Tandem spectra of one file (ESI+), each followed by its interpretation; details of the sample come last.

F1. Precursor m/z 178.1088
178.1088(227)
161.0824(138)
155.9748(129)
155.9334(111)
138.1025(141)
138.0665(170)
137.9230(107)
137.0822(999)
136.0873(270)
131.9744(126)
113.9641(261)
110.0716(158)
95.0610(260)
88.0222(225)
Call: Composition C8H12N5+; not identified further. Estimated probability 1.00. tR 7.2 min.
Annotated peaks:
  95.0610 = C5H7N2+ loss of C3H5N3
  110.0716 = C5H8N3+ loss of C3H4N2
  136.0873 = C7H10N3+ loss of CH2N2
  137.0822 = C6H9N4+ loss of C2H3N
  138.1025 = C7H12N3+ loss of CN2
  161.0824 = C8H9N4+ loss of NH3
  178.1088 = C8H12N5+ precursor

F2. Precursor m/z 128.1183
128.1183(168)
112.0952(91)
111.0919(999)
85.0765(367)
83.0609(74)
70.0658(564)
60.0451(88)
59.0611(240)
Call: Composition C6H14N3+; not identified further. Estimated probability 1.00. tR 7.3 min.
Annotated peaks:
  59.0611 = C2H7N2+ loss of C4H7N
  70.0658 = C4H8N+ loss of C2H6N2
  83.0609 = C4H7N2+ loss of C2H7N
  85.0765 = C4H9N2+ loss of C2H5N
  111.0919 = C6H11N2+ loss of NH3
  128.1183 = C6H14N3+ precursor
Chance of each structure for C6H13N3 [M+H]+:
  2-(2-methyl-4,5-dihydroimidazol-1-yl)ethanamine, CC1=NCCN1CCN, p=10%
  none of these, p=90%

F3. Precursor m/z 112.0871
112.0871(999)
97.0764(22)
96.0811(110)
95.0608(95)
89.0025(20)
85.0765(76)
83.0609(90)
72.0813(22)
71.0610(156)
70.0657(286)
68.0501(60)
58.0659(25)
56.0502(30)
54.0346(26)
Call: Composition C5H10N3+; not identified further. Estimated probability 1.00. tR 7.3 min.
Annotated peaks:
  54.0346 = C3H4N+ loss of C2H6N2
  56.0502 = C3H6N+ loss of C2H4N2
  58.0659 = C3H8N+ loss of C2H2N2
  68.0501 = C4H6N+ loss of CH4N2
  70.0657 = C4H8N+ loss of CH2N2
  71.0610 = C3H7N2+ loss of C2H3N
  72.0813 = C4H10N+ loss of CN2
  83.0609 = C4H7N2+ loss of CH3N
  85.0765 = C4H9N2+ loss of HCN
  95.0608 = C5H7N2+ loss of NH3
  112.0871 = C5H10N3+ precursor

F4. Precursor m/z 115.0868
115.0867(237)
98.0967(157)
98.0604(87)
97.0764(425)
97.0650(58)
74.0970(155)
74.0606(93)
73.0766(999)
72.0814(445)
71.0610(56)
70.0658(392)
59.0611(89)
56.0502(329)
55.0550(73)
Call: C5H11N2O+; most likely C5H10N2O as [M+H]+. No structure assigned. Estimated probability 0.94. tR 7.3 min.
Annotated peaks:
  55.0550 = C4H7+ loss of CH4N2O
  56.0502 = C3H6N+ loss of C2H5NO
  59.0611 = C2H7N2+ loss of C3H4O
  70.0658 = C4H8N+ loss of CH3NO
  71.0610 = C3H7N2+ loss of C2H4O
  72.0814 = C4H10N+ loss of HNCO
  73.0766 = C3H9N2+ loss of C2H2O
  74.0606 = C3H8NO+ loss of C2H3N
  97.0764 = C5H9N2+ loss of H2O
  98.0604 = C5H8NO+ loss of NH3
  115.0867 = C5H11N2O+ precursor

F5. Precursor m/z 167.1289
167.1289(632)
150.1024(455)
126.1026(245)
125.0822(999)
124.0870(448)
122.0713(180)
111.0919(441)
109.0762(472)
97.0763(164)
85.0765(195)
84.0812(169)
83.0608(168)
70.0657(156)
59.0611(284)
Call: Composition C8H15N4+; not identified further. Estimated probability 1.00. tR 7.3 min.
Annotated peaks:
  59.0611 = C2H7N2+ loss of C6H8N2
  70.0657 = C4H8N+ loss of C4H7N3
  83.0608 = C4H7N2+ loss of C4H8N2
  84.0812 = C5H10N+ loss of C3H5N3
  85.0765 = C4H9N2+ loss of C4H6N2
  97.0763 = C5H9N2+ loss of C3H6N2
  109.0762 = C6H9N2+ loss of C2H6N2
  111.0919 = C6H11N2+ loss of C2H4N2
  122.0713 = C6H8N3+ loss of C2H7N
  124.0870 = C6H10N3+ loss of C2H5N
  125.0822 = C5H9N4+ loss of C3H6
  126.1026 = C6H12N3+ loss of C2H3N
  150.1024 = C8H12N3+ loss of NH3
  167.1289 = C8H15N4+ precursor

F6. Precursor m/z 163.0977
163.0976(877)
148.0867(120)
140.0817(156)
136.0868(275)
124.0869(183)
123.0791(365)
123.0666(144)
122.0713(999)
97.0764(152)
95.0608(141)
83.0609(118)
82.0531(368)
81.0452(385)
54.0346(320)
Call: Composition C8H11N4+; not identified further. Estimated probability 1.00. tR 7.4 min.
Annotated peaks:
  54.0346 = C3H4N+ loss of C5H7N3
  81.0452 = C4H5N2+ loss of C4H6N2
  83.0609 = C4H7N2+ loss of C4H4N2
  95.0608 = C5H7N2+ loss of C3H4N2
  97.0764 = C5H9N2+ loss of C3H2N2
  122.0713 = C6H8N3+ loss of C2H3N
  123.0666 = C5H7N4+ loss of C3H4
  123.0791 = C6H9N3+•
  124.0869 = C6H10N3+ loss of C2HN
  136.0868 = C7H10N3+ loss of HCN
  163.0976 = C8H11N4+ precursor

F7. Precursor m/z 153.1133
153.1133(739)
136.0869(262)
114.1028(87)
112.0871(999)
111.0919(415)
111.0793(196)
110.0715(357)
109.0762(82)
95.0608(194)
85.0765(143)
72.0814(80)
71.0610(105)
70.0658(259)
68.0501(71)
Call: Composition C7H13N4+; not identified further. Estimated probability 1.00. tR 7.4 min.
Annotated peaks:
  68.0501 = C4H6N+ loss of C3H7N3
  70.0658 = C4H8N+ loss of C3H5N3
  71.0610 = C3H7N2+ loss of C4H6N2
  72.0814 = C4H10N+ loss of C3H3N3
  85.0765 = C4H9N2+ loss of C3H4N2
  95.0608 = C5H7N2+ loss of C2H6N2
  109.0762 = C6H9N2+ loss of CH4N2
  110.0715 = C5H8N3+ loss of C2H5N
  111.0919 = C6H11N2+ loss of CH2N2
  112.0871 = C5H10N3+ loss of C2H3N
  114.1028 = C5H12N3+ loss of C2HN
  136.0869 = C7H10N3+ loss of NH3
  153.1133 = C7H13N4+ precursor

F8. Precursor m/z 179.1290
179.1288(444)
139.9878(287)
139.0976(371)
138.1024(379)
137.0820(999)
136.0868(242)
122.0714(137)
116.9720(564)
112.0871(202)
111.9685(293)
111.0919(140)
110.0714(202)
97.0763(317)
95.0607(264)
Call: Composition C9H15N4+; not identified further. Estimated probability 1.00. tR 7.4 min.
Annotated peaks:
  95.0607 = C5H7N2+ loss of C4H8N2
  97.0763 = C5H9N2+ loss of C4H6N2
  110.0714 = C5H8N3+ loss of C4H7N
  111.0919 = C6H11N2+ loss of C3H4N2
  112.0871 = C5H10N3+ loss of C4H5N
  122.0714 = C6H8N3+ loss of C3H7N
  136.0868 = C7H10N3+ loss of C2H5N
  137.0820 = C6H9N4+ loss of C3H6
  138.1024 = C7H12N3+ loss of C2H3N
  139.0976 = C6H11N4+ loss of C3H4
  179.1288 = C9H15N4+ precursor

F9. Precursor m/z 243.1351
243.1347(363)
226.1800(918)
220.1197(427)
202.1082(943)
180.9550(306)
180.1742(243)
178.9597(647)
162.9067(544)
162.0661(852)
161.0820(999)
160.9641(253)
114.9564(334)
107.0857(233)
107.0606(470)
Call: Composition C12H15N6+; not identified further. Another ion of the same compound would help confirm this. Estimated probability 0.94. tR 7.4 min.
Annotated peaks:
  107.0606 = C6H7N2+ loss of C6H8N4
  107.0857 = C8H11+ loss of C4H4N6
  161.0820 = C8H9N4+ loss of C4H6N2
  162.0661 = C6H6N6+•
  202.1082 = C10H12N5+ loss of C2H3N
  243.1347 = C12H15N6+ precursor

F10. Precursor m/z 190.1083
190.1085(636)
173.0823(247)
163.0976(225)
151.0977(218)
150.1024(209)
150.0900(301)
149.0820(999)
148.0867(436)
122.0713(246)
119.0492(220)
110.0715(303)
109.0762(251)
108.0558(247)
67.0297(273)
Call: Composition C9H12N5+; not identified further. Estimated probability 0.96. tR 7.4 min.
Annotated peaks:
  67.0297 = C3H3N2+ loss of C6H9N3
  108.0558 = C5H6N3+ loss of C4H6N2
  109.0762 = C6H9N2+ loss of C3H3N3
  110.0715 = C5H8N3+ loss of C4H4N2
  122.0713 = C6H8N3+ loss of C3H4N2
  148.0867 = C8H10N3+ loss of CH2N2
  149.0820 = C7H9N4+ loss of C2H3N
  150.0900 = C7H10N4+•
  150.1024 = C8H12N3+ loss of CN2
  151.0977 = C7H11N4+ loss of C2HN
  163.0976 = C8H11N4+ loss of HCN
  173.0823 = C9H9N4+ loss of NH3
  190.1085 = C9H12N5+ precursor

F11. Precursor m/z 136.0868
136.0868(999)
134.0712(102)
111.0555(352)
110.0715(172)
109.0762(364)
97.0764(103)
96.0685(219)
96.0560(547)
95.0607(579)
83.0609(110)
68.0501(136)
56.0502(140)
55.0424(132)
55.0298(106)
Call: Composition C7H10N3+; not identified further. Estimated probability 0.94. tR 7.4 min.
Annotated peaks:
  55.0298 = C2H3N2+ loss of C5H7N
  56.0502 = C3H6N+ loss of C4H4N2
  68.0501 = C4H6N+ loss of C3H4N2
  83.0609 = C4H7N2+ loss of C3H3N
  95.0607 = C5H7N2+ loss of C2H3N
  96.0560 = C4H6N3+ loss of C3H4
  97.0764 = C5H9N2+ loss of C2HN
  109.0762 = C6H9N2+ loss of HCN
  110.0715 = C5H8N3+ loss of C2H2
  136.0868 = C7H10N3+ precursor

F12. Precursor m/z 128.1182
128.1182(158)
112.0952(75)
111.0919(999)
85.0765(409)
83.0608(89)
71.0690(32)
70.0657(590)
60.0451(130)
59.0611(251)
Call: Composition C6H14N3+; not identified further. Estimated probability 1.00. tR 7.4 min.
Annotated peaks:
  59.0611 = C2H7N2+ loss of C4H7N
  70.0657 = C4H8N+ loss of C2H6N2
  83.0608 = C4H7N2+ loss of C2H7N
  85.0765 = C4H9N2+ loss of C2H5N
  111.0919 = C6H11N2+ loss of NH3
  128.1182 = C6H14N3+ precursor
Chance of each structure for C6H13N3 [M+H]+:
  2-(2-methyl-4,5-dihydroimidazol-1-yl)ethanamine, CC1=NCCN1CCN, p=10%
  none of these, p=90%

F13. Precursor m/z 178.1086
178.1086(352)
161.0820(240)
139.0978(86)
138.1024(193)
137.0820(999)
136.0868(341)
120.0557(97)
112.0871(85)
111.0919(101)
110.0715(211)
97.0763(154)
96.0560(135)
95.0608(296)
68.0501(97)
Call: Composition C8H12N5+; not identified further. Estimated probability 1.00. tR 7.5 min.
Annotated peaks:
  68.0501 = C4H6N+ loss of C4H6N4
  95.0608 = C5H7N2+ loss of C3H5N3
  96.0560 = C4H6N3+ loss of C4H6N2
  97.0763 = C5H9N2+ loss of C3H3N3
  110.0715 = C5H8N3+ loss of C3H4N2
  111.0919 = C6H11N2+ loss of C2HN3
  112.0871 = C5H10N3+ loss of C3H2N2
  120.0557 = C6H6N3+ loss of C2H6N2
  136.0868 = C7H10N3+ loss of CH2N2
  137.0820 = C6H9N4+ loss of C2H3N
  138.1024 = C7H12N3+ loss of CN2
  139.0978 = C6H11N4+ loss of C2HN
  161.0820 = C8H9N4+ loss of NH3
  178.1086 = C8H12N5+ precursor

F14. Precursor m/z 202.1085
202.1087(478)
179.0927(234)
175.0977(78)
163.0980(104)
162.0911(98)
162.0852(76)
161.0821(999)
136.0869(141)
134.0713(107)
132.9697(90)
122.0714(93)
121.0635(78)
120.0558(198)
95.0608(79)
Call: Composition C10H12N5+; not identified further. Estimated probability 0.99. tR 7.5 min.
Annotated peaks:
  95.0608 = C5H7N2+ loss of C5H5N3
  120.0558 = C6H6N3+ loss of C4H6N2
  122.0714 = C6H8N3+ loss of C4H4N2
  134.0713 = C7H8N3+ loss of C3H4N2
  136.0869 = C7H10N3+ loss of C3H2N2
  161.0821 = C8H9N4+ loss of C2H3N
  163.0980 = C8H11N4+ loss of C2HN
  175.0977 = C9H11N4+ loss of HCN
  202.1087 = C10H12N5+ precursor

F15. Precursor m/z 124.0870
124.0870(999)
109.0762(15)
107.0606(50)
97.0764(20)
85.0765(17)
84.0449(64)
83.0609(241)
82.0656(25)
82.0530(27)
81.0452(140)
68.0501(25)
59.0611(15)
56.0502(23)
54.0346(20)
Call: Composition C6H10N3+; not identified further. Estimated probability 0.96. tR 7.5 min.
Annotated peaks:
  54.0346 = C3H4N+ loss of C3H6N2
  56.0502 = C3H6N+ loss of C3H4N2
  59.0611 = C2H7N2+ loss of C4H3N
  68.0501 = C4H6N+ loss of C2H4N2
  81.0452 = C4H5N2+ loss of C2H5N
  82.0656 = C5H8N+ loss of CH2N2
  83.0609 = C4H7N2+ loss of C2H3N
  85.0765 = C4H9N2+ loss of C2HN
  97.0764 = C5H9N2+ loss of HCN
  107.0606 = C6H7N2+ loss of NH3
  124.0870 = C6H10N3+ precursor

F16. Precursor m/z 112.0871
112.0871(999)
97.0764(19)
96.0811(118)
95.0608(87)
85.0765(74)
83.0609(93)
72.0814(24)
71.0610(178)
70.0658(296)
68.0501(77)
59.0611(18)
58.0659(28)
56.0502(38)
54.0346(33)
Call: Composition C5H10N3+; not identified further. Estimated probability 1.00. tR 7.5 min.
Annotated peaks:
  54.0346 = C3H4N+ loss of C2H6N2
  56.0502 = C3H6N+ loss of C2H4N2
  58.0659 = C3H8N+ loss of C2H2N2
  59.0611 = C2H7N2+ loss of C3H3N
  68.0501 = C4H6N+ loss of CH4N2
  70.0658 = C4H8N+ loss of CH2N2
  71.0610 = C3H7N2+ loss of C2H3N
  72.0814 = C4H10N+ loss of CN2
  83.0609 = C4H7N2+ loss of CH3N
  85.0765 = C4H9N2+ loss of HCN
  95.0608 = C5H7N2+ loss of NH3
  112.0871 = C5H10N3+ precursor

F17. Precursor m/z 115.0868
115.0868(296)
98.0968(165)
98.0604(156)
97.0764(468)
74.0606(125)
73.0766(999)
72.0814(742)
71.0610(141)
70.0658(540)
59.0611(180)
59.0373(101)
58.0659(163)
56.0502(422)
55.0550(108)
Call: C5H11N2O+; most likely C5H10N2O as [M+H]+. No structure assigned. Estimated probability 0.90. tR 7.5 min.
Annotated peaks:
  55.0550 = C4H7+ loss of CH4N2O
  56.0502 = C3H6N+ loss of C2H5NO
  58.0659 = C3H8N+ loss of C2H3NO
  59.0611 = C2H7N2+ loss of C3H4O
  70.0658 = C4H8N+ loss of CH3NO
  71.0610 = C3H7N2+ loss of C2H4O
  72.0814 = C4H10N+ loss of HNCO
  73.0766 = C3H9N2+ loss of C2H2O
  74.0606 = C3H8NO+ loss of C2H3N
  97.0764 = C5H9N2+ loss of H2O
  98.0604 = C5H8NO+ loss of NH3
  115.0868 = C5H11N2O+ precursor

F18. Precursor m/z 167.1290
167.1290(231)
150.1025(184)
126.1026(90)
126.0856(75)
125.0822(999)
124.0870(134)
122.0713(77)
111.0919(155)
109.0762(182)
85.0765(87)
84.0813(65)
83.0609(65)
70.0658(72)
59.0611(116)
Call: Composition C8H15N4+; not identified further. Estimated probability 1.00. tR 7.5 min.
Annotated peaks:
  59.0611 = C2H7N2+ loss of C6H8N2
  70.0658 = C4H8N+ loss of C4H7N3
  83.0609 = C4H7N2+ loss of C4H8N2
  84.0813 = C5H10N+ loss of C3H5N3
  85.0765 = C4H9N2+ loss of C4H6N2
  109.0762 = C6H9N2+ loss of C2H6N2
  111.0919 = C6H11N2+ loss of C2H4N2
  122.0713 = C6H8N3+ loss of C2H7N
  124.0870 = C6H10N3+ loss of C2H5N
  125.0822 = C5H9N4+ loss of C3H6
  126.1026 = C6H12N3+ loss of C2H3N
  150.1025 = C8H12N3+ loss of NH3
  167.1290 = C8H15N4+ precursor

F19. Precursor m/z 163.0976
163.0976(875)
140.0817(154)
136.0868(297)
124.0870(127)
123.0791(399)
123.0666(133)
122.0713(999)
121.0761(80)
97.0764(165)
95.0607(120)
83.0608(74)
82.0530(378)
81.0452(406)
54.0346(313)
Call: Composition C8H11N4+; not identified further. Estimated probability 1.00. tR 7.5 min.
Annotated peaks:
  54.0346 = C3H4N+ loss of C5H7N3
  81.0452 = C4H5N2+ loss of C4H6N2
  83.0608 = C4H7N2+ loss of C4H4N2
  95.0607 = C5H7N2+ loss of C3H4N2
  97.0764 = C5H9N2+ loss of C3H2N2
  121.0761 = C7H9N2+ loss of CH2N2
  122.0713 = C6H8N3+ loss of C2H3N
  123.0666 = C5H7N4+ loss of C3H4
  123.0791 = C6H9N3+•
  124.0870 = C6H10N3+ loss of C2HN
  136.0868 = C7H10N3+ loss of HCN
  163.0976 = C8H11N4+ precursor

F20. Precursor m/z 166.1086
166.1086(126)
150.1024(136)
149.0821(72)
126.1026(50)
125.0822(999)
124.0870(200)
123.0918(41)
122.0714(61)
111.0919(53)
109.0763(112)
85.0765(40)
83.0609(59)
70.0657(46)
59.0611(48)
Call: Composition C7H12N5+; not identified further. Estimated probability 1.00. tR 7.5 min.
Annotated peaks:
  59.0611 = C2H7N2+ loss of C5H5N3
  70.0657 = C4H8N+ loss of C3H4N4
  83.0609 = C4H7N2+ loss of C3H5N3
  85.0765 = C4H9N2+ loss of C3H3N3
  109.0763 = C6H9N2+ loss of CH3N3
  111.0919 = C6H11N2+ loss of CHN3
  122.0714 = C6H8N3+ loss of CH4N2
  124.0870 = C6H10N3+ loss of CH2N2
  125.0822 = C5H9N4+ loss of C2H3N
  126.1026 = C6H12N3+ loss of CN2
  149.0821 = C7H9N4+ loss of NH3
  166.1086 = C7H12N5+ precursor

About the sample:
Species: Homo sapiens
MS platform: Q Exactive
Material: blood plasma
Data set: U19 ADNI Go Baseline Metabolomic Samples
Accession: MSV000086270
